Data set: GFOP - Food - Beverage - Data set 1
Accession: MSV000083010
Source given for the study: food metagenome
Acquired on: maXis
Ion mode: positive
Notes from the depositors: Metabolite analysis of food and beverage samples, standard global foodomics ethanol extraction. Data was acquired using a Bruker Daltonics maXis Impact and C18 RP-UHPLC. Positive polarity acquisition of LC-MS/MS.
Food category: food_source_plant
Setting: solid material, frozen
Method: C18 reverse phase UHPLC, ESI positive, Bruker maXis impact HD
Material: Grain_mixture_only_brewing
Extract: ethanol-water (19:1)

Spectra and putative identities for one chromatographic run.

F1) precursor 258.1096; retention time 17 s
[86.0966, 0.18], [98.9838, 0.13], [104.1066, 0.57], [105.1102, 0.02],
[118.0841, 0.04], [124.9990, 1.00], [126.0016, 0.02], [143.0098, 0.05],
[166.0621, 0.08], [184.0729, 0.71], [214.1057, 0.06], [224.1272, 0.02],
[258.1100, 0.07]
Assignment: [M+H]+, C8H20NO6P, C[N+](C)(C)CCOP(=O)([O-])OCC(O)CO, Glycero-3-phosphocholine [level 2]. Compound class: Lipids and lipid-like molecules > Glycerophospholipids.

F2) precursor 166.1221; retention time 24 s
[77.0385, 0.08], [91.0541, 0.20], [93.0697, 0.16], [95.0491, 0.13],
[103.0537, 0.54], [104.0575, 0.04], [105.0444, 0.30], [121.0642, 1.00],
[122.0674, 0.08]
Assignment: Ion formula C10H16NO+; adduct and structure open. Confidence 1.00.

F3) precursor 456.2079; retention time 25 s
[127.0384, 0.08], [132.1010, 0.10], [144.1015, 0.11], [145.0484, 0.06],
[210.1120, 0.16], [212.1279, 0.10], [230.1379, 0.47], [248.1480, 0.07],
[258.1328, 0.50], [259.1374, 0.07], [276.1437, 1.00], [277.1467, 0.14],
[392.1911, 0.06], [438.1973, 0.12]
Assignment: Likely formula C18H33NO12 ([M+H]+, ion C18H34NO12+). Confidence 0.98.
Ranked candidates for C18H33NO12 [M+H]+: CC(C)CC(NCC1(O)OCC(O)C(OC2OC(CO)C(O)C(O)C2O)C1O)C(=O)O, p=0.23; CC(C)CC(NCC1(O)OC(CO)C(OC2OC(CO)C(O)C(O)C2O)C1O)C(=O)O, p=0.13; none of these, p=0.64

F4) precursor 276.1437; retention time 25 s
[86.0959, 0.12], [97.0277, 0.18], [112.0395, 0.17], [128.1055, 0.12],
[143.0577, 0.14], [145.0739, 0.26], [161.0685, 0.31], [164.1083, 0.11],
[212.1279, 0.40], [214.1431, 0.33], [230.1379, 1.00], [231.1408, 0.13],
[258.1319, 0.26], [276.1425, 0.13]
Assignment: Fragments: 230.1379 C11H20NO4+, 214.1431 C11H20NO3+, 212.1279 C11H18NO3+. Ion formula C12H22NO6+; adduct and structure open. Class: Carboxylic acids and derivatives. Confidence 1.00.

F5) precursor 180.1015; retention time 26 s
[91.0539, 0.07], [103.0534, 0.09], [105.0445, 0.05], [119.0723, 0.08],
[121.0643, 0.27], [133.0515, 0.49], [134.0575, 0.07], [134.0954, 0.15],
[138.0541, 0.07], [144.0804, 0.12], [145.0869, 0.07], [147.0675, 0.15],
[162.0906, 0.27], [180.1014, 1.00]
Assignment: Likely formula C10H13NO2 ([M+H]+, ion C10H14NO2+). Confidence 0.92.

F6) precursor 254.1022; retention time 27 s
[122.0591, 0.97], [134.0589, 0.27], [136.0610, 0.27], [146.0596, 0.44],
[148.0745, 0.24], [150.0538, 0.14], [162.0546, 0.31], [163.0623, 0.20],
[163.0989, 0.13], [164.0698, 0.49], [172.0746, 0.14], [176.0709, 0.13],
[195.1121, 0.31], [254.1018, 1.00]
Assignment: Ion formula C12H16NO5+; adduct and structure open. Confidence 0.97.
Ranked candidates: O=C(CNc1ccc(O)cc1)C(O)C(O)C(O)CO as [M+H-H2O]+ (in silico), p=0.05; O=Cc1ccc2n1CC1(CC(O)C(CO)O1)OC2 as [M+H]+, p=0.05; none of these, p=0.90

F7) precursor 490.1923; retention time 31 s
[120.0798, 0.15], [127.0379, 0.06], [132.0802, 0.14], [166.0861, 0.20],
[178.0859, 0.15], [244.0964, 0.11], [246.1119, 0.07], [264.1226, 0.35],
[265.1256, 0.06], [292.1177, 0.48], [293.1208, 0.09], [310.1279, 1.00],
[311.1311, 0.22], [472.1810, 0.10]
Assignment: Likely formula C21H31NO12 ([M+H]+, ion C21H32NO12+). Class: Carboxylic acids and derivatives. Confidence 0.99.
Ranked candidates for C21H31NO12 [M+H]+: O=C(O)C(Cc1ccccc1)NCC1(O)OCC(O)C(OC2OC(CO)C(O)C(O)C2O)C1O, p=0.24; O=C(O)C(Cc1ccccc1)NCC1(O)OC(CO)C(OC2OC(CO)C(O)C(O)C2O)C1O (in silico), p=0.06; none of these, p=0.70

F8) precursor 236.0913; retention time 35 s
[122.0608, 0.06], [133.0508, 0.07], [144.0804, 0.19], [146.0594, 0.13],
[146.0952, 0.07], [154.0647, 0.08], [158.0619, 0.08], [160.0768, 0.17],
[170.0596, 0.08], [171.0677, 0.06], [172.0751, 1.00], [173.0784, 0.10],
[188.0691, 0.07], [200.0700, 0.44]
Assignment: Likely formula C12H13NO4 ([M+H]+, ion C12H14NO4+). Confidence 0.90.

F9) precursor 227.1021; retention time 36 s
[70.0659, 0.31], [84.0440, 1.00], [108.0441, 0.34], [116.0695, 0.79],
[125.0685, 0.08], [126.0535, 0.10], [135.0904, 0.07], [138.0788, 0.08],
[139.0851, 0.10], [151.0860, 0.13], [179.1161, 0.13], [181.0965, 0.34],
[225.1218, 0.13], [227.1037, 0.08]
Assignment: Peaks explained: 181.0965 C9H13N2O2+, 151.0860 C8H11N2O+, 135.0904 C8H11N2+, 116.0695 C5H10NO2+, 108.0441 C6H6NO+, 84.0440 C4H6NO+. Likely formula C10H14N2O4 ([M+H]+, ion C10H15N2O4+). Class: Carboxylic acids and derivatives. Confidence 0.78.

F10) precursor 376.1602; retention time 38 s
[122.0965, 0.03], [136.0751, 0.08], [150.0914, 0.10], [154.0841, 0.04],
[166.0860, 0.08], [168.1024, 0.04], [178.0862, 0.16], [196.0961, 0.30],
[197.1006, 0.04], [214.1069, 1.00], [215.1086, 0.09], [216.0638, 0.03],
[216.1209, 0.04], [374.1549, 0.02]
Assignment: Likely formula C16H25NO9 ([M+H]+, ion C16H26NO9+). Confidence 0.93.

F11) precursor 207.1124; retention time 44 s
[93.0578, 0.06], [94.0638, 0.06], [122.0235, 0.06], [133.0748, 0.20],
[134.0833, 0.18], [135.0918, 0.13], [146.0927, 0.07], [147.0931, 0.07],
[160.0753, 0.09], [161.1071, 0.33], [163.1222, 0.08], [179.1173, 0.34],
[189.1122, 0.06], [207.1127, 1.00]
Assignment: Ion formula C11H15N2O2+; adduct and structure open. Confidence 1.00.

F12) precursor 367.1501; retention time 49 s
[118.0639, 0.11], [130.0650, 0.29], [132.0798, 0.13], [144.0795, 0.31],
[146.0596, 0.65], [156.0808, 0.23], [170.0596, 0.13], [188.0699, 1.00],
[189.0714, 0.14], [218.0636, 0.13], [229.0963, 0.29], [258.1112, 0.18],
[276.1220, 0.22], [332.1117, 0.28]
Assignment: Level 3: C17H22N2O7 | [M+H]+ | 1-beta-D-Glucopyranosyl-L-tryptophan or isomer | NC(Cc1cn(C2OC(CO)C(O)C(O)C2O)c2ccccc12)C(=O)O. (Nucleosides, nucleotides, and analogues / Nucleoside and nucleotide analogues)

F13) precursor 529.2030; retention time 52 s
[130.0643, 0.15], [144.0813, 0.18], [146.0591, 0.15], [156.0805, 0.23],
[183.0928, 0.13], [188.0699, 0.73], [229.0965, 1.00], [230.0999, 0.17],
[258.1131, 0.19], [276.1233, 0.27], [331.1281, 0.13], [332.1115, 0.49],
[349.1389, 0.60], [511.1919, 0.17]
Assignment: Likely formula C23H32N2O12 ([M+H]+, ion C23H33N2O12+). Confidence 1.00.

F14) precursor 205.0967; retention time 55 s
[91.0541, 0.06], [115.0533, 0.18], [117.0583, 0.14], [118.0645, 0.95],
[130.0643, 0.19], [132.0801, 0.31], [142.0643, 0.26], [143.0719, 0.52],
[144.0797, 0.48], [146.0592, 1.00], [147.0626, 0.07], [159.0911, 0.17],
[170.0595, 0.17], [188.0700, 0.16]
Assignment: Putatively Tryptophan (C11H12N2O2, [M+H]+): NC(Cc1c[nH]c2ccccc12)C(=O)O. Class: Organoheterocyclic compounds / Indoles and derivatives.

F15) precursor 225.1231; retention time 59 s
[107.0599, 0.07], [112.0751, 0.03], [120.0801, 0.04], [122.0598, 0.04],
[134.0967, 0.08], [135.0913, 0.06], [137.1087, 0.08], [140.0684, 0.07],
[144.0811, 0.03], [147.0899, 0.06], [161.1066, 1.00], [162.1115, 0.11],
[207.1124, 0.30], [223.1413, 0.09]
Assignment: Peaks explained: 207.1124 C11H15N2O2+, 161.1066 C10H13N2+, 134.0967 C9H12N+, 107.0599 C6H7N2+. Likely formula C11H16N2O3 ([M+H]+, ion C11H17N2O3+). Confidence 0.96.

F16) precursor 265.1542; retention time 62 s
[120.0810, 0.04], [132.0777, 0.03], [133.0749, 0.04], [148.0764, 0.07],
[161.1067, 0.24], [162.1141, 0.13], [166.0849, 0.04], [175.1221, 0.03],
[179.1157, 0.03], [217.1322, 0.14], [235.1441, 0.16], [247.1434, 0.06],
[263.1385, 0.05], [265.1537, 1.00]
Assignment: Main product ions: 235.1441 C13H19N2O2+, 217.1322 C13H17N2O+, 161.1067 C10H13N2+. Likely formula C14H20N2O3 ([M+H]+, ion C14H21N2O3+). Confidence 0.85.

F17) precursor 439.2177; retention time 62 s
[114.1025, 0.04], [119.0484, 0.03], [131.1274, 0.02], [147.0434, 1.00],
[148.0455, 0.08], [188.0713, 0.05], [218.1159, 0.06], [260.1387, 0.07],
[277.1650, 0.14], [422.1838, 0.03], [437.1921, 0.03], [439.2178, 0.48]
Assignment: Likely formula C20H30N4O7 ([M+H]+, ion C20H31N4O7+). Class: Cinnamic acids and derivatives. Confidence 0.95.
Ranked candidates for C20H30N4O7 [M+H]+: N=C(NCCCCNC(=O)C=Cc1ccc(O)cc1)NC1OC(CO)C(O)C(O)C1O (in silico), p=0.15; none of these, p=0.85

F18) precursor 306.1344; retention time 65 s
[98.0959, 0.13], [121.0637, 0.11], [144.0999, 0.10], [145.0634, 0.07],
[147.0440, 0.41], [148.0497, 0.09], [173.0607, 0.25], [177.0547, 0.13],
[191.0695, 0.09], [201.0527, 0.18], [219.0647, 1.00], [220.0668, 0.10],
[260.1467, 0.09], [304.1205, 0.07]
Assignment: Fragments: 219.0647 C12H11O4+, 147.0440 C9H7O2+. Ion formula C16H20NO5+; adduct and structure open. Confidence 1.00.

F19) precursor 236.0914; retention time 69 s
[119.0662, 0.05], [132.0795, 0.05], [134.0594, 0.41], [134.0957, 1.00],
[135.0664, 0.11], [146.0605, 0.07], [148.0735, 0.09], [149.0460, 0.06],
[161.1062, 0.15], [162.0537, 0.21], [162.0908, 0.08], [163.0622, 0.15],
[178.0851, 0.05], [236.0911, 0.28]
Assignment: Tentative composition C12H14NO4+. Confidence 0.79.

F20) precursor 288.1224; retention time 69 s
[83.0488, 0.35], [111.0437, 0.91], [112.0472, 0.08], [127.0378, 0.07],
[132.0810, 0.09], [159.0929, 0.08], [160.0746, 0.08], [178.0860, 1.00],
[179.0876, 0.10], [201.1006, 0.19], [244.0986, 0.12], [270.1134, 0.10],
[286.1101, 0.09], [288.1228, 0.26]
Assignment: Ion formula C16H18NO4+; adduct and structure open. Confidence 0.96.

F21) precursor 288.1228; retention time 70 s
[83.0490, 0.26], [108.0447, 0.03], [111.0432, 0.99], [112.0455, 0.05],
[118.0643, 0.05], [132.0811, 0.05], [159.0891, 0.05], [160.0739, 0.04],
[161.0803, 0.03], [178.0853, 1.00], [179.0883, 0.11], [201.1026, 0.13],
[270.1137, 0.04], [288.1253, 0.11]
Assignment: Ion formula C16H18NO4+; adduct and structure open. Confidence 0.96.

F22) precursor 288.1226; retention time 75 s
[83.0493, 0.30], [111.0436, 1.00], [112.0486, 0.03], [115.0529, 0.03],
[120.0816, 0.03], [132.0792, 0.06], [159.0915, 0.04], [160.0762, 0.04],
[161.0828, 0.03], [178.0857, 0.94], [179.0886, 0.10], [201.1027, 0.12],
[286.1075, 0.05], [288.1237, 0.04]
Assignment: Peaks explained: 178.0857 C10H12NO2+, 111.0436 C6H7O2+, 83.0493 C5H7O+. Ion formula C16H18NO4+; adduct and structure open. Confidence 0.96.

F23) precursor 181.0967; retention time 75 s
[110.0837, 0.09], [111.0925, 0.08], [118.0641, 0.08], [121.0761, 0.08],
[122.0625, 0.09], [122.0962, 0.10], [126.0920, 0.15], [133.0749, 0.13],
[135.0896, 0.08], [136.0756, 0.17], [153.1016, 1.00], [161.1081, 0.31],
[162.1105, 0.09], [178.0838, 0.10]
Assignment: Main product ions: 153.1016 C8H13N2O+, 136.0756 C8H10NO+. Ion formula C9H13N2O2+; adduct and structure open. Confidence 0.94.

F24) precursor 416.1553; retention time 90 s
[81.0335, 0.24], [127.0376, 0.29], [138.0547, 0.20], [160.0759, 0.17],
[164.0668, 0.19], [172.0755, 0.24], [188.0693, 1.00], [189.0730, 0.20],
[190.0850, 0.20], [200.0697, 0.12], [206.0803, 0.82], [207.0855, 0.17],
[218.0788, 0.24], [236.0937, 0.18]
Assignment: Likely formula C18H25NO10 ([M+H]+, ion C18H26NO10+). Class: Organooxygen compounds. Confidence 0.94.

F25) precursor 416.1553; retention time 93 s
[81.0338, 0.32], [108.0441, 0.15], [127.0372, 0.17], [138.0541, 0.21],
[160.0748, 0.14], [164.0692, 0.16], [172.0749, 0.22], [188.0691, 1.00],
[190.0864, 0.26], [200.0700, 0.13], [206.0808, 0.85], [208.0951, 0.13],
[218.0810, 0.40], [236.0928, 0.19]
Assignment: Likely formula C18H25NO10 ([M+H]+, ion C18H26NO10+). Class: Organooxygen compounds. Confidence 0.94.

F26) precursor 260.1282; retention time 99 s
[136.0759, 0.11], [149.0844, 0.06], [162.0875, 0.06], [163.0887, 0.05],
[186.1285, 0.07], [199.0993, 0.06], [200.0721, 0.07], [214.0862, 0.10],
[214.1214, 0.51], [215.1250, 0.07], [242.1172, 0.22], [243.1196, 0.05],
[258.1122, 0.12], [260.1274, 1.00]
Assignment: Likely formula C15H17NO3 ([M+H]+, ion C15H18NO3+). Confidence 0.91.

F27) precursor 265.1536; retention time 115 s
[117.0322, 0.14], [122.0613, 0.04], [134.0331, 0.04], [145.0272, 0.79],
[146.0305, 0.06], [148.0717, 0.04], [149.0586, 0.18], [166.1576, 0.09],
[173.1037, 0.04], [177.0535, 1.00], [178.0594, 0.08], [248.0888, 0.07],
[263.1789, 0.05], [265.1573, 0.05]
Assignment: Assigned ions: 177.0535 C10H9O3+, 145.0272 C9H5O2+. Level 3: C14H20N2O3 | [M+H]+ | Feruloylputrescine or isomer | COc1cc(C=CC(=O)NCCCCN)ccc1O. Compound class: Cinnamic acids and derivatives.

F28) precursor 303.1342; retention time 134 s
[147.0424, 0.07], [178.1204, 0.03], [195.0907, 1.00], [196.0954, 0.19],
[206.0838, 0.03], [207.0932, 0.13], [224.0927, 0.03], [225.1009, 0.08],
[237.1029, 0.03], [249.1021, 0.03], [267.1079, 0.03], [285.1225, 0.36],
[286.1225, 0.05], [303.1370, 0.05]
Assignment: Fragments: 285.1225 C16H17N2O3+, 225.1009 C14H13N2O+, 195.0907 C13H11N2+. Ion formula C16H19N2O4+; adduct and structure open. Class: Harmala alkaloids. Confidence 1.00.

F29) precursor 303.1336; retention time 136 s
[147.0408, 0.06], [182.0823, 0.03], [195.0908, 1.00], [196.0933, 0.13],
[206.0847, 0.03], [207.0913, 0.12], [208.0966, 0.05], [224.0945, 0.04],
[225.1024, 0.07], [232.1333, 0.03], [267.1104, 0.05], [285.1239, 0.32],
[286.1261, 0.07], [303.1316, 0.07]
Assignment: Fragments: 285.1239 C16H17N2O3+, 225.1024 C14H13N2O+, 207.0913 C14H11N2+, 195.0908 C13H11N2+. Ion formula C16H19N2O4+; adduct and structure open. Class: Harmala alkaloids. Confidence 1.00.

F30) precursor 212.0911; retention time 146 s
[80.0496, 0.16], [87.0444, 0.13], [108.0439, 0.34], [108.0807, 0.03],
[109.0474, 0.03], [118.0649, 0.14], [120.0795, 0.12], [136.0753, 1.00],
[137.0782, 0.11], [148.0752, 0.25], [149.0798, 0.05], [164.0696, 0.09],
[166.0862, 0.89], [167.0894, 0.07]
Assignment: Fragment formulas: 166.0862 C9H12NO2+, 136.0753 C8H10NO+. Likely formula C10H13NO4 ([M+H]+, ion C10H14NO4+). Confidence 0.96.
Ranked candidates for C10H13NO4 [M+H]+: 4-[2-formyl-5-(hydroxymethyl)pyrrol-1-yl]butanoic acid, O=Cc1ccc(CO)n1CCCC(=O)O, p=0.33; 2-[2-formyl-5-(hydroxymethyl)pyrrol-1-yl]butanoic acid, CCC(C(=O)O)n1c(C=O)ccc1CO, p=0.04; none of these, p=0.63
